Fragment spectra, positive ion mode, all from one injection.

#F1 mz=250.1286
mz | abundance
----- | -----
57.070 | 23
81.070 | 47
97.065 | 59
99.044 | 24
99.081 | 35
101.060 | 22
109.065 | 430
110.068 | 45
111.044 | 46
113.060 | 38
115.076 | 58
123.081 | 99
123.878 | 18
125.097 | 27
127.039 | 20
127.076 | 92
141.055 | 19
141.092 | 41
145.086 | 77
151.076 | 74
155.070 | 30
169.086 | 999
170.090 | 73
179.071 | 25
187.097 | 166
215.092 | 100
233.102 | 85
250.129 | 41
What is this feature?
Fragment formulas: 187.097 C9H15O4+, 169.086 C9H13O3+, 109.065 C7H9O+. Composition C10H20NO6+; not identified further. Confidence 1.00. It comes off at 1.4 min.

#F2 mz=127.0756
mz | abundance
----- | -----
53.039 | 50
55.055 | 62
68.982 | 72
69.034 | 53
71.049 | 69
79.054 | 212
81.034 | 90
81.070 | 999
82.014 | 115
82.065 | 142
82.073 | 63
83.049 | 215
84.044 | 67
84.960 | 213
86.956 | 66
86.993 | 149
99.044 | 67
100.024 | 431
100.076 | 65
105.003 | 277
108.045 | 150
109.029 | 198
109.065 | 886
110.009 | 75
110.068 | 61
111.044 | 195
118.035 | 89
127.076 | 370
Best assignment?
Peaks explained: 111.044 C6H7O2+, 109.065 C7H9O+, 83.049 C5H7O+, 81.070 C6H9+, 81.034 C5H5O+, 79.054 C6H7+. Composition C7H11O2+; not identified further. Possibly formed in the source. Confidence 1.00. It comes off at 1.6 min.

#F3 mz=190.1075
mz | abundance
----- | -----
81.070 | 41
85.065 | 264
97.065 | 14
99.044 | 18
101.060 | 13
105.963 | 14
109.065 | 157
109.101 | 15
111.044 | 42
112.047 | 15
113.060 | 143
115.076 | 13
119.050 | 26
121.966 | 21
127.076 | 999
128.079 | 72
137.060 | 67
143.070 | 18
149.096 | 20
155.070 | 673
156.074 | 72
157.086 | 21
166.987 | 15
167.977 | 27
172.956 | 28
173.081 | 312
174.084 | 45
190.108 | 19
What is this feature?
Fragment formulas: 173.081 C8H13O4+, 155.070 C8H11O3+, 127.076 C7H11O2+, 113.060 C6H9O2+, 109.065 C7H9O+, 85.065 C5H9O+. Composition C8H16NO4+; not identified further. Confidence 1.00. It comes off at 1.6 min.

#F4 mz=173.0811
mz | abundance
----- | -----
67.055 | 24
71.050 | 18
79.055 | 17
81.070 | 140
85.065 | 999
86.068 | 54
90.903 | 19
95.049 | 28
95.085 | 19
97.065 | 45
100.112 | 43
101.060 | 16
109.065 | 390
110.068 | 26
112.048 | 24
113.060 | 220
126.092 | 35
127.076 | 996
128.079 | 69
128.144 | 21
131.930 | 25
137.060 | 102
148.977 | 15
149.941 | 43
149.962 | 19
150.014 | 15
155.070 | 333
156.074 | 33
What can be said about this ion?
Main product ions: 155.070 C8H11O3+, 127.076 C7H11O2+, 109.065 C7H9O+, 85.065 C5H9O+. Composition C8H13O4+; not identified further. Confidence 1.00. It comes off at 1.6 min.

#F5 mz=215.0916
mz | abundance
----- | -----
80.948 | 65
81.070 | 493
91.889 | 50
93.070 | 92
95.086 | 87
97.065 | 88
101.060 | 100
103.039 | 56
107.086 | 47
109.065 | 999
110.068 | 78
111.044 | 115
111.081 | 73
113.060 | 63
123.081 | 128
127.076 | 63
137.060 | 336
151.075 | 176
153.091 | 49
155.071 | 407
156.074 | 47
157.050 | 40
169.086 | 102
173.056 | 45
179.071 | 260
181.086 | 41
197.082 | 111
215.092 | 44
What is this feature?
Main product ions: 109.065 C7H9O+, 81.070 C6H9+. Likely formula C10H14O5 ([M+H]+, ion C10H15O5+). Confidence 0.85. It comes off at 1.7 min.

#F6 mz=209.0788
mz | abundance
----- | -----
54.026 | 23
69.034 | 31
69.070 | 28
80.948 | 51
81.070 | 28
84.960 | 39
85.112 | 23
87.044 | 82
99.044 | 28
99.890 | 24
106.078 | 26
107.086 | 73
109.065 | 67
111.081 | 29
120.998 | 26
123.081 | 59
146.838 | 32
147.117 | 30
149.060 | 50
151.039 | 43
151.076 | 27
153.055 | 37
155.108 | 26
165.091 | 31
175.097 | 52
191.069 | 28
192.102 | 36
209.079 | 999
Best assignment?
Composition C9H14NaO4+; not identified further. Another ion of the same compound would help confirm this. Confidence 0.93. It comes off at 1.7 min.

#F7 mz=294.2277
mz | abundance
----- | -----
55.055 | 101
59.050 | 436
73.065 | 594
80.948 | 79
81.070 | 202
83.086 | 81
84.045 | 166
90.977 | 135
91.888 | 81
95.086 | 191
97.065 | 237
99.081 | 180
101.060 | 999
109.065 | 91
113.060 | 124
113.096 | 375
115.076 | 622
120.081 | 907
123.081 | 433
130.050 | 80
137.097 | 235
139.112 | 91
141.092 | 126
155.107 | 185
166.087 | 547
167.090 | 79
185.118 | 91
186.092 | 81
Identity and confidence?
Peaks explained: 115.076 C6H11O2+, 101.060 C5H9O2+, 73.065 C4H9O+. Composition C14H32NO5+; not identified further. Confidence 0.96. It comes off at 1.8 min.

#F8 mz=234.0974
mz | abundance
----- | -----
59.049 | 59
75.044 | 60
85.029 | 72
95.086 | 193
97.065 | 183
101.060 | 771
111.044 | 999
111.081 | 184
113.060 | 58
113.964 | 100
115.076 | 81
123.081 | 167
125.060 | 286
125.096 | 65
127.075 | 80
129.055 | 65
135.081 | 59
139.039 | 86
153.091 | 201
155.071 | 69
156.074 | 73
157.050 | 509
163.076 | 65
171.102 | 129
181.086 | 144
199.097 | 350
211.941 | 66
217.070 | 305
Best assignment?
Peaks explained: 111.044 C6H7O2+, 101.060 C5H9O2+. Likely formula C9H12O6 ([M+NH4]+, ion C9H16NO6+). Confidence 0.96. It comes off at 1.8 min.

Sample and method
Source: Mus musculus
Instrument: Q Exactive
Run details: material: feces; treatment: mono-colonized with Prevotella copri
Project: Mono-Colonized GF Reporter Mice
Accession: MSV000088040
